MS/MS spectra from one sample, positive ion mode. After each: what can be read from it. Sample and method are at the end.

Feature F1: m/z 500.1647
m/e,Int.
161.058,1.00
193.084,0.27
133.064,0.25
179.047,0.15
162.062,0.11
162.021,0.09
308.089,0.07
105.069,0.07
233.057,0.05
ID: Unassigned. RT 3.3 min.

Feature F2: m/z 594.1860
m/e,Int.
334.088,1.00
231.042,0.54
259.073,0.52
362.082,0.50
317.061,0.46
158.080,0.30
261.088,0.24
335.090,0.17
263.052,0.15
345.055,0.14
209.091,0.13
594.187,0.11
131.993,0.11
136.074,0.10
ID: Unassigned. RT 3.0 min.

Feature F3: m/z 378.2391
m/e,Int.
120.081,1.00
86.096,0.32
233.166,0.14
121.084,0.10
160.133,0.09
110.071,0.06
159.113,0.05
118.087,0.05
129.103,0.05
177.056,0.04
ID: C20H32N3O4+; most likely C20H31N3O4 as [M+H]+. No structure assigned. Estimated probability 0.84. RT 3.8 min.
Peaks: 86.096 C5H12N+ | 110.071 C5H8N3+ | 118.087 C5H12NO2+ | 159.113 C7H15N2O2+ | 160.133 C8H18NO2+ | 233.166 C14H21N2O+
Structure candidates for C20H31N3O4 [M+H]+, most likely first: Phe-Leu-Val, CC(C)CC(NC(=O)C(N)Cc1ccccc1)C(=O)NC(C(=O)O)C(C)C (10%) | Leu-Phe-Val, CC(C)CC(N)C(=O)NC(Cc1ccccc1)C(=O)NC(C(=O)O)C(C)C (9%) | Phe-Val-Ile, CCC(C)C(NC(=O)C(NC(=O)C(N)Cc1ccccc1)C(C)C)C(=O)O (7%) | Ile-Phe-Val, CCC(C)C(N)C(=O)NC(Cc1ccccc1)C(=O)NC(C(=O)O)C(C)C (5%) | Phe-Ile-Val, CCC(C)C(NC(=O)C(N)Cc1ccccc1)C(=O)NC(C(=O)O)C(C)C (5%) | none of these (64%)

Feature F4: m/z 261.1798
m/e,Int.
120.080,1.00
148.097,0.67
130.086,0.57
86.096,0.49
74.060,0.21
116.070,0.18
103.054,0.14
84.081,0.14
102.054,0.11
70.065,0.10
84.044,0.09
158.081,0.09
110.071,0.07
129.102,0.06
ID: C12H25N2O4+; most likely C12H24N2O4 as [M+H]+. No structure assigned. Estimated probability 0.96. RT 2.8 min.
Peaks: 70.065 C4H8N+ | 74.060 C3H8NO+ | 84.044 C4H6NO+ | 84.081 C5H10N+ | 86.096 C5H12N+ | 103.054 C8H7+ | 116.070 C5H10NO2+ | 130.086 C6H12NO2+ | 148.097 C6H14NO3+ | 158.081 C7H12NO3+
Structure candidates for C12H24N2O4 [M+H]+, most likely first: CCC(C)C(N)C(=O)NC(C(=O)O)C(O)C(C)C (in silico) (11%) | none of these (89%)

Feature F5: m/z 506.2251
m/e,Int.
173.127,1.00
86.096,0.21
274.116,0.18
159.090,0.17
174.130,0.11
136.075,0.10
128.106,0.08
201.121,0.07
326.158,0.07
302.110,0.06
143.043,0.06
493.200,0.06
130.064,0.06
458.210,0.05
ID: Unassigned. RT 3.4 min.

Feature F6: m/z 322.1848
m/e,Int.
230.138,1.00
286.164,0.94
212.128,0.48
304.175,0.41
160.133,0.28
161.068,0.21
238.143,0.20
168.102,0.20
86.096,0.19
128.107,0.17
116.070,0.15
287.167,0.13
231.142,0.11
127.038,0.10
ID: C14H28NO7+; most likely C14H27NO7 as [M+H]+. No structure assigned. Likely class: Carboxylic acids and derivatives. Estimated probability 0.98. RT 2.7 min.
Peaks: 86.096 C5H12N+ | 116.070 C5H10NO2+ | 127.038 C6H7O3+ | 128.107 C7H14NO+ | 160.133 C8H18NO2+ | 168.102 C9H14NO2+ | 212.128 C11H18NO3+ | 230.138 C11H20NO4+ (loss of C3H8O3) | 304.175 C14H26NO6+ (loss of H2O)
Structure candidates for C14H27NO7 [M+H]+, most likely first: CCOC(=O)C(CC(C)C)NCC(=O)C(O)C(O)C(O)CO (in silico) (10%) | none of these (90%)

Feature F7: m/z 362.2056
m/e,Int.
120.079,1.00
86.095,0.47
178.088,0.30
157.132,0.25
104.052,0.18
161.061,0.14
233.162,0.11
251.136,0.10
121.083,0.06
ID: Not annotated. RT 3.6 min.

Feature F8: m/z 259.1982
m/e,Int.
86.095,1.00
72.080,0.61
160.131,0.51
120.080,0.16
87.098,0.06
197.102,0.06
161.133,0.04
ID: No annotation. RT 3.6 min.

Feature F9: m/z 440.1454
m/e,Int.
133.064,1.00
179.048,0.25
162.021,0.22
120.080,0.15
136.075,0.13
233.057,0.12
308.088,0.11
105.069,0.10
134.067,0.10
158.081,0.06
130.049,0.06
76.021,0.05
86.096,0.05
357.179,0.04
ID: Unassigned. RT 3.2 min.

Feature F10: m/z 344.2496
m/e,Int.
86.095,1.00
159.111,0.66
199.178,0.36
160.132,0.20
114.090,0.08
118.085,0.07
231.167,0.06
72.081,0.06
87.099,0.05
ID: No confident match or formula. RT 3.6 min.

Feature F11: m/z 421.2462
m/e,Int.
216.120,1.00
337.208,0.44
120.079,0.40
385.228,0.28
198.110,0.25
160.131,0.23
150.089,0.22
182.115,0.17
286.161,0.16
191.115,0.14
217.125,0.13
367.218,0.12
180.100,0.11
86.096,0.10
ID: Unknown. RT 3.5 min.

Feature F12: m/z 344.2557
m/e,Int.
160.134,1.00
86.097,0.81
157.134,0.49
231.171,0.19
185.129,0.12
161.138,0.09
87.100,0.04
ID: C17H34N3O4+; most likely C17H33N3O4 as [M+H]+. No structure assigned. Likely class: Polypeptides. Estimated probability 0.99. RT 4.0 min.
Peaks: 86.097 C5H12N+ | 157.134 C8H17N2O+ | 160.134 C8H18NO2+ | 185.129 C9H17N2O2+ | 231.171 C11H23N2O3+

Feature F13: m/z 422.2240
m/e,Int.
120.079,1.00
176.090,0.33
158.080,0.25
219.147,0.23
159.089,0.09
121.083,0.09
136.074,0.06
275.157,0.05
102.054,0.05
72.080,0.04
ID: No annotation. RT 3.4 min.

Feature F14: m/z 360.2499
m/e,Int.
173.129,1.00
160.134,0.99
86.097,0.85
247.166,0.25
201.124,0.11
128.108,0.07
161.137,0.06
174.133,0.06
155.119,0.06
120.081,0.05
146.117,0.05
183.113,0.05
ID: C17H34N3O5+; most likely C17H33N3O5 as [M+H]+. No structure assigned. Likely class: Polypeptides. Estimated probability 0.95. RT 4.0 min.
Peaks: 86.097 C5H12N+ | 128.108 C7H14NO+ | 146.117 C7H16NO2+ | 160.134 C8H18NO2+ | 173.129 C8H17N2O2+ | 183.113 C9H15N2O2+ | 201.124 C9H17N2O3+ | 247.166 C11H23N2O4+

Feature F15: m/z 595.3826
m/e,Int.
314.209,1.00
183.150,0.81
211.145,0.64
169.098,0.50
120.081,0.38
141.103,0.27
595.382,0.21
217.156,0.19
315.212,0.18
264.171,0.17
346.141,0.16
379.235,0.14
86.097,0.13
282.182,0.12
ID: C29H51N6O7+; most likely C29H50N6O7 as [M+H]+. No structure assigned. Likely class: Polypeptides. Estimated probability 0.98. RT 3.9 min.
Peaks: 86.097 C5H12N+ | 141.103 C7H13N2O+ | 169.098 C8H13N2O2+ | 183.150 C10H19N2O+ | 211.145 C11H19N2O2+ | 217.156 C10H21N2O3+ | 264.171 C14H22N3O2+ | 282.182 C14H24N3O3+ | 314.209 C15H28N3O4+ | 346.141 C19H22O6+• | 379.235 C19H31N4O4+ | 595.382 C29H51N6O7+ precursor

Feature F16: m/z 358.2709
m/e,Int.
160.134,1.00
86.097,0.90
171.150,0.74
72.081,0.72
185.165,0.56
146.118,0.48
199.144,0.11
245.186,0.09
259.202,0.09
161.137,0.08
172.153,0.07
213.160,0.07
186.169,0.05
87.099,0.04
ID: C18H36N3O4+; most likely C18H35N3O4 as [M+H]+. No structure assigned. Likely class: Polypeptides. Estimated probability 0.99. RT 4.0 min.
Peaks: 72.081 C4H10N+ | 86.097 C5H12N+ | 146.118 C7H16NO2+ | 160.134 C8H18NO2+ | 171.150 C9H19N2O+ | 185.165 C10H21N2O+ | 199.144 C10H19N2O2+ | 213.160 C11H21N2O2+ | 245.186 C12H25N2O3+ | 259.202 C13H27N2O3+ (loss of C5H9NO)
Structure candidates for C18H35N3O4 [M+H]+, most likely first: CCOC(=O)C(CC(C)C)NC(=O)C(NC(=O)C(N)C(C)C)C(C)C (in silico) (7%) | CCOC(=O)C(NC(=O)C(NC(=O)C(N)C(C)C)C(C)C)C(C)CC (in silico) (3%) | none of these (90%)

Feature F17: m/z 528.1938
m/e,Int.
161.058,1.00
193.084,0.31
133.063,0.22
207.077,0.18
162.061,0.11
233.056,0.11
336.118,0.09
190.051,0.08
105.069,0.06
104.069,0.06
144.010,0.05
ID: No annotation. RT 3.7 min.

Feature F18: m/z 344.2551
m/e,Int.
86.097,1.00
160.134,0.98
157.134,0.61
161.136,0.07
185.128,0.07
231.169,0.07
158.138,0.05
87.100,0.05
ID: C17H34N3O4+; most likely C17H33N3O4 as [M+H]+. No structure assigned. Estimated probability 0.99. RT 4.0 min.
Peaks: 86.097 C5H12N+ | 157.134 C8H17N2O+ | 160.134 C8H18NO2+

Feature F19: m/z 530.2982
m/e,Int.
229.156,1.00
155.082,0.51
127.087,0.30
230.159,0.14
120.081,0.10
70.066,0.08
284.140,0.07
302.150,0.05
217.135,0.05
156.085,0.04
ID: C27H40N5O6+; most likely C27H39N5O6 as [M+H]+. No structure assigned. Estimated probability 0.99. RT 3.8 min.
Peaks: 70.066 C4H8N+ | 127.087 C6H11N2O+ | 155.082 C7H11N2O2+ | 217.135 C13H17N2O+ | 229.156 C11H21N2O3+ | 284.140 C16H18N3O2+ | 302.150 C16H20N3O3+
Structure candidates for C27H39N5O6 [M+H]+, most likely first: CCC(C)C(NC(=O)C1CCCN1C(=O)C(Cc1ccccc1)NC(=O)C1CCCN1C(=O)CN)C(=O)O (49%) | CC(C)CC(NC(=O)C1CCCN1C(=O)C(Cc1ccccc1)NC(=O)C1CCCN1C(=O)CN)C(=O)O (21%) | none of these (30%)

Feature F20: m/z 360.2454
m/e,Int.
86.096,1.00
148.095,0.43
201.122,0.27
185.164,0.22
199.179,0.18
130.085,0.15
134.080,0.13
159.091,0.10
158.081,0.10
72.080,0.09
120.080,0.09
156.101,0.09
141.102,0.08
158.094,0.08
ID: Not annotated. RT 3.3 min.

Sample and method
Source given for the study: food metagenome
Instrument: maXis
Preparation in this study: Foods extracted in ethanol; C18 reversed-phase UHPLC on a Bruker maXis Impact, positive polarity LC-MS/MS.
Extract: ethanol
Material: food
Dose: 1x dilution
Method: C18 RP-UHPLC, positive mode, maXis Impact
Title: FOOD Project - Plate 1
Accession: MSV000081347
